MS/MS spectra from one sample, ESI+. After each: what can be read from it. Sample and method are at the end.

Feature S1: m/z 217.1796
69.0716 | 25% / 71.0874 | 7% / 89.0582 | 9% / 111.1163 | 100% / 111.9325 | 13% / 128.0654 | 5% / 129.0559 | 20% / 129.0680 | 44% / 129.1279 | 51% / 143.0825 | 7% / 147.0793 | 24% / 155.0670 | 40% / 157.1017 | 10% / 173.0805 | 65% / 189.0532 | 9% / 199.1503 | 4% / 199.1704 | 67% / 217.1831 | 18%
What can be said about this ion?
C12H25O3+; most likely C12H24O3 as [M+H]+. No structure assigned. Estimated probability 0.94. Eluted at 757 s.
Ranked candidates for C12H24O3 [M+H]+: 0.20 CC(C)C(=O)OCC(C)(C)C(O)C(C)C; 0.03 3-hydroxy-2,4,4-trimethylpentyl 2-methylpropanoate, CC(C)C(=O)OCC(C)C(O)C(C)(C)C; 0.03 Propanoic acid, 2-methyl-, 2-ethyl-3-hydroxyhexyl ester, CCCC(O)C(CC)COC(=O)C(C)C; 0.74 not listed
Peaks: 69.0716 = C5H9+; 111.1163 = C8H15+; 129.1279 = C8H17O+ (C4H8O2 lost); 199.1704 = C12H23O2+ (H2O lost)

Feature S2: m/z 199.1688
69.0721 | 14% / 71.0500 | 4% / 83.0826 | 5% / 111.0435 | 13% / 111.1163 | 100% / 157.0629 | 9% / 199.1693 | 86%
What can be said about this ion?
Ion formula C12H23O2+; adduct and structure open. Estimated probability 0.92. Eluted at 774 s.
Peaks: 111.1163 = C8H15+ (C4H8O2 lost); 199.1693 = C12H23O2+ (precursor)

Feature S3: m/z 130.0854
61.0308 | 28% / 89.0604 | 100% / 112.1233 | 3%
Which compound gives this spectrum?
Ion formula C6H12NO2+; adduct and structure open. Estimated probability 1.00. Eluted at 787 s.
Peaks: 89.0604 = C4H9O2+ (C2H3N lost)

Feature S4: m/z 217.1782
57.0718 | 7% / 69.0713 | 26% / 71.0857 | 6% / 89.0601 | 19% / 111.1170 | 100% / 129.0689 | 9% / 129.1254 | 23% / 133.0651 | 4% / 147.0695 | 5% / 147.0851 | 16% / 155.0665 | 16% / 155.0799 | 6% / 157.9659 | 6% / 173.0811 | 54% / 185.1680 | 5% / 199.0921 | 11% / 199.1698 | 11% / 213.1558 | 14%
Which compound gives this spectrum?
C12H25O3+; most likely C12H24O3 as [M+H]+. No structure assigned. Estimated probability 0.92. Eluted at 787 s.
Ranked candidates for C12H24O3 [M+H]+: 0.20 CC(C)C(=O)OCC(C)(C)C(O)C(C)C; 0.03 3-hydroxy-2,4,4-trimethylpentyl 2-methylpropanoate, CC(C)C(=O)OCC(C)C(O)C(C)(C)C; 0.03 Propanoic acid, 2-methyl-, 2-ethyl-3-hydroxyhexyl ester, CCCC(O)C(CC)COC(=O)C(C)C; 0.74 not listed
Peaks: 69.0713 = C5H9+; 71.0857 = C5H11+; 111.1170 = C8H15+; 199.1698 = C12H23O2+ (H2O lost)

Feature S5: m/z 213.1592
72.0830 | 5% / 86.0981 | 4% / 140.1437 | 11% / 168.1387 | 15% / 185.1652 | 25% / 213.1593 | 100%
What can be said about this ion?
Tentative composition C11H21N2O2+. Class: Carboxylic acids and derivatives. Estimated probability 0.82. Eluted at 791 s.
Peaks: 86.0981 = C5H12N+; 140.1437 = C9H18N+ (C2H3NO2 lost); 168.1387 = C10H18NO+ (CH3NO lost); 185.1652 = C10H21N2O+ (CO lost); 213.1593 = C11H21N2O2+ (precursor)

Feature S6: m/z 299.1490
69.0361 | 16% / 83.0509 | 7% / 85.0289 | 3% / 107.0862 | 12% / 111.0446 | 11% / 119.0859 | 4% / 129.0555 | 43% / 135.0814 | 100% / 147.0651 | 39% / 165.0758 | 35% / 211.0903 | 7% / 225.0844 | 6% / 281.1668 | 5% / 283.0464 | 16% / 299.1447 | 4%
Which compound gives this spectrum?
C15H23O6+; most likely C15H22O6 as [M+H]+. No structure assigned. Estimated probability 0.93. Eluted at 815 s.
Ranked candidates for C15H22O6 [M+H]+: 0.07 Cc1ccc(C2OC(CO)C(O)C(C(O)CO)O2)cc1C; 0.03 CCC1(c2ccccc2)OC(C(O)CO)C(C(O)CO)O1; 0.90 not listed
Peaks: 83.0509 = C5H7O+; 107.0862 = C8H11+; 111.0446 = C6H7O2+; 119.0859 = C9H11+; 129.0555 = C6H9O3+; 135.0814 = C9H11O+; 147.0651 = C6H11O4+; 165.0758 = C6H13O5+

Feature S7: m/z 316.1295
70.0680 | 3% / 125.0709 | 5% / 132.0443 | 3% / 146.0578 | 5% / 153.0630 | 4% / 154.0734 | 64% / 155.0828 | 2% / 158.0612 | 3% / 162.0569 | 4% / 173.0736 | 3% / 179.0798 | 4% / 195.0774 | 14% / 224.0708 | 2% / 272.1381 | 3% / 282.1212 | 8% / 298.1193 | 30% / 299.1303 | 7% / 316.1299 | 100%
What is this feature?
C16H18N3O4+; most likely C16H17N3O4 as [M+H]+. No structure assigned. Estimated probability 0.97. Eluted at 830 s.
Ranked candidates for C16H17N3O4 [M+H]+: 0.11 Asperochramide D, O=C1NC(CC2(O)C(=O)Nc3ccccc32)C(=O)N2CCCC12; 0.89 not listed
Peaks: 125.0709 = C6H9N2O+; 132.0443 = C8H6NO+; 158.0612 = C10H8NO+; 162.0569 = C9H8NO2+; 195.0774 = C9H11N2O3+; 298.1193 = C16H16N3O3+ (H2O lost); 316.1299 = C16H18N3O4+ (precursor)

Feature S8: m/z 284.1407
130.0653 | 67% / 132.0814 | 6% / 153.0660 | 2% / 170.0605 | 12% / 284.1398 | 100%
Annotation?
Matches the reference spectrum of cyclo(L-Trp-L-Pro). Formula C16H17N3O2, ion [M+H]+, structure O=C1NC(Cc2c[nH]c3ccccc23)C(=O)N2CCCC12. Stereochemistry is not determined. Eluted at 831 s.
Peaks: 130.0653 = C9H8N+ indolylmethyl (quinolinium); 132.0814 = C9H10N+; 153.0660 = C7H9N2O2+; 170.0605 = C11H8NO+; 284.1398 = C16H18N3O2+ (precursor)

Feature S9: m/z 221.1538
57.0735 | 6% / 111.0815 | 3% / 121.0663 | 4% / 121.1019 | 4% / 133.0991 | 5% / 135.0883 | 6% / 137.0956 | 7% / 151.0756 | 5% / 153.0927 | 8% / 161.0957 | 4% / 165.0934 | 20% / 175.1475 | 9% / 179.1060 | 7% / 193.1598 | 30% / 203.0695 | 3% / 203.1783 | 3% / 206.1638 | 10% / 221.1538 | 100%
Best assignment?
C14H21O2+; most likely C14H20O2 as [M+H]+. No structure assigned. Estimated probability 0.93. Eluted at 837 s.
Ranked candidates for C14H20O2 [M+H]+: 0.16 2,6-Di-tert-butyl-1,4-benzoquinone, CC(C)(C)C1=CC(=O)C=C(C(C)(C)C)C1=O; 0.11 3,5-Di-tert-butyl-o-benzoquinone, CC(C)(C)C1=CC(=O)C(=O)C(C(C)(C)C)=C1; 0.05 CC(C)(C)C1=CC(=O)C(C(C)(C)C)=CC1=O; 0.68 not listed
Peaks: 111.0815 = C7H11O+; 121.0663 = C8H9O+; 121.1019 = C9H13+; 137.0956 = C9H13O+ (C5H8O lost); 151.0756 = C9H11O2+ (C5H10 lost); 153.0927 = C9H13O2+ (C5H8 lost); 161.0957 = C11H13O+ (C3H8O lost); 175.1475 = C13H19+ (CH2O2 lost); 179.1060 = C11H15O2+ (C3H6 lost); 193.1598 = C13H21O+ (CO lost); 221.1538 = C14H21O2+ (precursor)

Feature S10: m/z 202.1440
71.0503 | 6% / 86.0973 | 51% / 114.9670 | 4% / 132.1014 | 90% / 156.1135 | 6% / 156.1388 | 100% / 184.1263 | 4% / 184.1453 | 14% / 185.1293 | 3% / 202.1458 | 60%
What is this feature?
C10H20NO3+; most likely C10H19NO3 as [M+H]+. No structure assigned. Class: Carboxylic acids and derivatives. Estimated probability 0.81. Eluted at 839 s.
Ranked candidates for C10H19NO3 [M+H]+: 0.06 3-methyl-2-(2-methylpropanoylamino)pentanoic acid, CCC(C)C(NC(=O)C(C)C)C(=O)O; 0.04 C4:0 N-Acyl Leucine, CCCC(=O)NC(CC(C)C)C(=O)O; 0.90 not listed
Peaks: 71.0503 = C4H7O+; 86.0973 = C5H12N+; 132.1014 = C6H14NO2+ (C4H6O lost); 156.1388 = C9H18NO+ (CH2O2 lost); 202.1458 = C10H20NO3+ (precursor)

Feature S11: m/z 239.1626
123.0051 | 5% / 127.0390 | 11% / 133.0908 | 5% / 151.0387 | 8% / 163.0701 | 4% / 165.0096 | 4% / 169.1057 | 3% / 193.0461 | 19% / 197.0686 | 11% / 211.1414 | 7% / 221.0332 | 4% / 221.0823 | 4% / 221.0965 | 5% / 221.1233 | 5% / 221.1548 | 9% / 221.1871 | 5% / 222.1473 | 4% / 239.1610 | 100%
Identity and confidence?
Unassigned. Eluted at 846 s.

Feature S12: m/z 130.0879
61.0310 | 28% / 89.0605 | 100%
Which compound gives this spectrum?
Ion formula C6H12NO2+; adduct and structure open. Estimated probability 1.00. Eluted at 848 s.
Peaks: 89.0605 = C4H9O2+ (C2H3N lost)

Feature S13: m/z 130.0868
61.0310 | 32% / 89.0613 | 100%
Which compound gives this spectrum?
Ion formula C6H12NO2+; adduct and structure open. Estimated probability 1.00. Eluted at 851 s.
Peaks: 89.0613 = C4H9O2+ (C2H3N lost)

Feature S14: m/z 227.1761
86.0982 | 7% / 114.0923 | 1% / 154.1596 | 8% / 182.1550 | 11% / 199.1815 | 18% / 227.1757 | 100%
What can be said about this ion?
C12H23N2O2+; most likely C12H22N2O2 as [M+H]+. No structure assigned. Estimated probability 0.99. Eluted at 856 s.
Ranked candidates for C12H22N2O2 [M+H]+: 0.28 Cyclo(L-leucyl-leucyl), CC(C)CC1NC(=O)C(CC(C)C)NC1=O; 0.14 Cyclo-(Leu-Ile), CCC(C)C1N=C(O)C(CC(C)C)N=C1O; 0.07 cyclo(L-isoleucyl-isoleucyl), CCC(C)C1NC(=O)C(C(C)CC)NC1=O; 0.51 not listed
Peaks: 86.0982 = C5H12N+; 114.0923 = C6H12NO+; 154.1596 = C10H20N+ (C2H3NO2 lost); 182.1550 = C11H20NO+ (CH3NO lost); 199.1815 = C11H23N2O+ (CO lost); 227.1757 = C12H23N2O2+ (precursor)

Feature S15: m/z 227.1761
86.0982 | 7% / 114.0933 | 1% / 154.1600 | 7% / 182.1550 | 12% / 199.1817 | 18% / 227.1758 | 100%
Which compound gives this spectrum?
C12H23N2O2+; most likely C12H22N2O2 as [M+H]+. No structure assigned. Class: Carboxylic acids and derivatives. Estimated probability 0.99. Eluted at 857 s.
Ranked candidates for C12H22N2O2 [M+H]+: 0.28 Cyclo(L-leucyl-leucyl), CC(C)CC1NC(=O)C(CC(C)C)NC1=O; 0.14 Cyclo-(Leu-Ile), CCC(C)C1N=C(O)C(CC(C)C)N=C1O; 0.07 cyclo(L-isoleucyl-isoleucyl), CCC(C)C1NC(=O)C(C(C)CC)NC1=O; 0.51 not listed
Peaks: 86.0982 = C5H12N+; 154.1600 = C10H20N+ (C2H3NO2 lost); 182.1550 = C11H20NO+ (CH3NO lost); 199.1817 = C11H23N2O+ (CO lost); 227.1758 = C12H23N2O2+ (precursor)

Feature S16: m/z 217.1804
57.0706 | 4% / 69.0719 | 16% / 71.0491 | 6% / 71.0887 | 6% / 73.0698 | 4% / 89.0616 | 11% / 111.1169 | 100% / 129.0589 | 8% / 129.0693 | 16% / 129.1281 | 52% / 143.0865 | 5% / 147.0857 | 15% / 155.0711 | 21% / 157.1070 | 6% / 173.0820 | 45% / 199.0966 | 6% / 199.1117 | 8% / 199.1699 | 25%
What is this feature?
C12H25O3+; most likely C12H24O3 as [M+H]+. No structure assigned. Estimated probability 0.95. Eluted at 877 s.
Ranked candidates for C12H24O3 [M+H]+: 0.20 CC(C)C(=O)OCC(C)(C)C(O)C(C)C; 0.03 3-hydroxy-2,4,4-trimethylpentyl 2-methylpropanoate, CC(C)C(=O)OCC(C)C(O)C(C)(C)C; 0.03 Propanoic acid, 2-methyl-, 2-ethyl-3-hydroxyhexyl ester, CCCC(O)C(CC)COC(=O)C(C)C; 0.74 not listed
Peaks: 57.0706 = C4H9+; 71.0491 = C4H7O+; 111.1169 = C8H15+; 129.1281 = C8H17O+ (C4H8O2 lost); 199.1699 = C12H23O2+ (H2O lost)

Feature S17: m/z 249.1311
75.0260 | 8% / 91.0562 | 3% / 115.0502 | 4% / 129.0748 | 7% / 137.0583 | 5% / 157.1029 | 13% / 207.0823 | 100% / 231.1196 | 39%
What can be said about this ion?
Tentative composition C15H21OS+. Estimated probability 0.83. Eluted at 879 s.
Peaks: 75.0260 = C3H7S+; 129.0748 = C7H13S+; 157.1029 = C12H13+ (C3H8OS lost); 207.0823 = C12H15OS+ (C3H6 lost); 231.1196 = C15H19S+ (H2O lost)

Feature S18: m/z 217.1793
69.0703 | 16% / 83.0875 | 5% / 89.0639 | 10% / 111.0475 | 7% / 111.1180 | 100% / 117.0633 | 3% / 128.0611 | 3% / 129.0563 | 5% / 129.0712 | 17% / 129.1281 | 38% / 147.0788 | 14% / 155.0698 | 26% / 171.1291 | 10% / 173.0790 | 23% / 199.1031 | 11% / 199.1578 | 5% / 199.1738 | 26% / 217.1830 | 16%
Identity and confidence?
C12H25O3+; most likely C12H24O3 as [M+H]+. No structure assigned. Estimated probability 0.94. Eluted at 907 s.
Ranked candidates for C12H24O3 [M+H]+: 0.20 CC(C)C(=O)OCC(C)(C)C(O)C(C)C; 0.03 3-hydroxy-2,4,4-trimethylpentyl 2-methylpropanoate, CC(C)C(=O)OCC(C)C(O)C(C)(C)C; 0.03 Propanoic acid, 2-methyl-, 2-ethyl-3-hydroxyhexyl ester, CCCC(O)C(CC)COC(=O)C(C)C; 0.74 not listed
Peaks: 69.0703 = C5H9+; 111.1180 = C8H15+; 129.1281 = C8H17O+ (C4H8O2 lost)

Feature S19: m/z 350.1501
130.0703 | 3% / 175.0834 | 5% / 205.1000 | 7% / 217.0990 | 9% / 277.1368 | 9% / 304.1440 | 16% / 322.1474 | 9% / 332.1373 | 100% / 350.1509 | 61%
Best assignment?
C20H20N3O3+; most likely C20H19N3O3 as [M+H]+. No structure assigned. Estimated probability 0.95. Eluted at 917 s.
Ranked candidates for C20H19N3O3 [M+H]+: 0.48 O=C1NC(Cc2ccccc2)C(=O)N2C1CC1(O)c3ccccc3NC21; 0.05 O=C1NC(Cc2cn(O)c3ccccc23)C(=O)NC1Cc1ccccc1; 0.47 not listed
Peaks: 205.1000 = C16H13+; 217.0990 = C12H13N2O2+; 277.1368 = C18H17N2O+ (C2H3NO2 lost); 304.1440 = C19H18N3O+ (CH2O2 lost); 332.1373 = C20H18N3O2+ (H2O lost); 350.1509 = C20H20N3O3+ (precursor)

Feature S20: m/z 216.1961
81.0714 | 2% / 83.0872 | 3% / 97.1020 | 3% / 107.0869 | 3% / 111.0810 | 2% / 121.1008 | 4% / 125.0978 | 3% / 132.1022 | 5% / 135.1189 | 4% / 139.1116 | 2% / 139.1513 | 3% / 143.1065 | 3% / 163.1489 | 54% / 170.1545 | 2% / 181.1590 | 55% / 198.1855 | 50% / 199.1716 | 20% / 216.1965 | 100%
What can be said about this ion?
Level 3: related to the [M+H]+ ion of 3-hydroxylauric acid, CCCCCCCCCC(O)CC(=O)O, with +HN -O (-0.9840 Da). (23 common, 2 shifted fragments) So [M+H]+ of C12H25NO2. Treat the relationship as a lead only. Eluted at 931 s.
Peaks: 81.0714 = C6H9+; 83.0872 = C6H11+; 97.1020 = C7H13+; 107.0869 = C8H11+; 111.0810 = C7H11O+; 121.1008 = C9H13+ (C3H13NO2 lost); 139.1116 = C9H15O+ (C3H11NO lost); 143.1065 = C8H15O2+ (C4H11N lost); 163.1489 = C12H19+ (2 H2O + NH3 lost); 181.1590 = C12H21O+ (H2O + NH3 lost); 198.1855 = C12H24NO+ (H2O lost); 199.1716 = C12H23O2+ (NH3 lost); 216.1965 = C12H26NO2+ (precursor)

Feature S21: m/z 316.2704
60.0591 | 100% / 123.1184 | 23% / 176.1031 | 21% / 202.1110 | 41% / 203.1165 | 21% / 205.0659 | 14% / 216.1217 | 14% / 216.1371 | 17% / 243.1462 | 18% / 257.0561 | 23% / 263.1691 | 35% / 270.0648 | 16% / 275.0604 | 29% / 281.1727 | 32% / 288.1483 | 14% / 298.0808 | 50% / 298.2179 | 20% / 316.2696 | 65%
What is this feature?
No confident match or formula. Eluted at 947 s.

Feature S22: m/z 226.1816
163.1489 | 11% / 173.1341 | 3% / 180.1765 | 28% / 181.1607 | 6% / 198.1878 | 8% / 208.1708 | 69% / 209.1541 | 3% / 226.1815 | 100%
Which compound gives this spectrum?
Ion formula C13H24NO2+; adduct and structure open. Estimated probability 1.00. Eluted at 974 s.
Peaks: 163.1489 = C12H19+ (CH5NO2 lost); 173.1341 = C13H17+ (2 H2O + NH3 lost); 180.1765 = C12H22N+ (CH2O2 lost); 181.1607 = C12H21O+ (CH3NO lost); 208.1708 = C13H22NO+ (H2O lost); 209.1541 = C13H21O2+ (NH3 lost); 226.1815 = C13H24NO2+ (precursor)

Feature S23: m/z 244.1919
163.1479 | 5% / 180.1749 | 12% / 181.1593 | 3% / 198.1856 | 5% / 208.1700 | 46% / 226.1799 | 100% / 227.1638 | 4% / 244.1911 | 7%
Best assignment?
Ion formula C13H26NO3+; adduct and structure open. Estimated probability 1.00. Eluted at 974 s.
Peaks: 163.1479 = C12H19+ (CH7NO3 lost); 180.1749 = C12H22N+ (CH2O2 + H2O lost); 198.1856 = C12H24NO+ (CH2O2 lost); 208.1700 = C13H22NO+ (2 H2O lost); 226.1799 = C13H24NO2+ (H2O lost); 244.1911 = C13H26NO3+ (precursor)

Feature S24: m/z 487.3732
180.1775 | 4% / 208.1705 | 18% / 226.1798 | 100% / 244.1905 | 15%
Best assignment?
Ion formula C26H51N2O6+; adduct and structure open. Estimated probability 0.97. Eluted at 976 s.
Peaks: 208.1705 = C13H22NO+; 226.1798 = C13H24NO2+; 244.1905 = C13H26NO3+

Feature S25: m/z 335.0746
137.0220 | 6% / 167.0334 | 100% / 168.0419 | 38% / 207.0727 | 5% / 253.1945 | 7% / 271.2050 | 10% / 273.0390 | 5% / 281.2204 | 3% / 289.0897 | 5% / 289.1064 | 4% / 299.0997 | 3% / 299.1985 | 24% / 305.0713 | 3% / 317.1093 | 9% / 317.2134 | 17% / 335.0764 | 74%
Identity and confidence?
Unknown. Eluted at 981 s.

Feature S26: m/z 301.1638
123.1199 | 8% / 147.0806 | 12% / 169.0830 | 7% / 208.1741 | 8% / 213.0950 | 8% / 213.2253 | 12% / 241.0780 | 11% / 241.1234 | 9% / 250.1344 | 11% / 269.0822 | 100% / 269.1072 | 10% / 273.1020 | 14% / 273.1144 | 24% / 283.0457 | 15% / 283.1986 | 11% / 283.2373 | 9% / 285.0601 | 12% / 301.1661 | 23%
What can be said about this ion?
Unassigned. Eluted at 983 s.

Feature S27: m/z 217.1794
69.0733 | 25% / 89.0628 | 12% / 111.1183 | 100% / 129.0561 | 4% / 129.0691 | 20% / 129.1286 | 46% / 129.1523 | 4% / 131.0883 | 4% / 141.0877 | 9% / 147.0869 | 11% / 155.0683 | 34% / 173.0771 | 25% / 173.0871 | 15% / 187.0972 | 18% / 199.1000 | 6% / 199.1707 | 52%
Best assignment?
C12H25O3+; most likely C12H24O3 as [M+H]+. No structure assigned. Estimated probability 0.92. Eluted at 985 s.
Ranked candidates for C12H24O3 [M+H]+: 0.19 CC(C)C(=O)OCC(C)(C)C(O)C(C)C; 0.03 3-hydroxy-2,4,4-trimethylpentyl 2-methylpropanoate, CC(C)C(=O)OCC(C)C(O)C(C)(C)C; 0.03 Propanoic acid, 2-methyl-, 2-ethyl-3-hydroxyhexyl ester, CCCC(O)C(CC)COC(=O)C(C)C; 0.75 not listed
Peaks: 111.1183 = C8H15+; 129.1286 = C8H17O+ (C4H8O2 lost); 199.1707 = C12H23O2+ (H2O lost)

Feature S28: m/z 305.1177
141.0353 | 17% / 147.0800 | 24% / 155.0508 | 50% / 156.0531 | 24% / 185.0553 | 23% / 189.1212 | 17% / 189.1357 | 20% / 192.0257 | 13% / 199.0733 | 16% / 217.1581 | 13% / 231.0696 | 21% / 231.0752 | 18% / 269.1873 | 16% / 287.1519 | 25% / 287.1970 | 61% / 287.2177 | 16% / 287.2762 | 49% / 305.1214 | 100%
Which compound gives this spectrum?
Unassigned. Eluted at 986 s.

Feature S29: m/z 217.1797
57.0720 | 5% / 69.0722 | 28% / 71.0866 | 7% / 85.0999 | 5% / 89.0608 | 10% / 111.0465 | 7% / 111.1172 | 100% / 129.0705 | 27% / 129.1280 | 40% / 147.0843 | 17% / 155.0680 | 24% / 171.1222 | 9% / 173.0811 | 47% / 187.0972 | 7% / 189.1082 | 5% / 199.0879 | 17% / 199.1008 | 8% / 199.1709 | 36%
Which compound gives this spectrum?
C12H25O3+; most likely C12H24O3 as [M+H]+. No structure assigned. Estimated probability 0.94. Eluted at 995 s.
Ranked candidates for C12H24O3 [M+H]+: 0.20 CC(C)C(=O)OCC(C)(C)C(O)C(C)C; 0.03 3-hydroxy-2,4,4-trimethylpentyl 2-methylpropanoate, CC(C)C(=O)OCC(C)C(O)C(C)(C)C; 0.03 Propanoic acid, 2-methyl-, 2-ethyl-3-hydroxyhexyl ester, CCCC(O)C(CC)COC(=O)C(C)C; 0.74 not listed
Peaks: 71.0866 = C5H11+; 85.0999 = C6H13+; 111.1172 = C8H15+; 129.1280 = C8H17O+ (C4H8O2 lost); 199.1709 = C12H23O2+ (H2O lost)

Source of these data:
Instrument: TripleTOF 5600
Sample metadata: method: TripleTOF 5600+ positive, Phenyl-Hexyl nanoLC; material: culture medium; treatment: 5.13 M NaCl; run type: medium control
Title: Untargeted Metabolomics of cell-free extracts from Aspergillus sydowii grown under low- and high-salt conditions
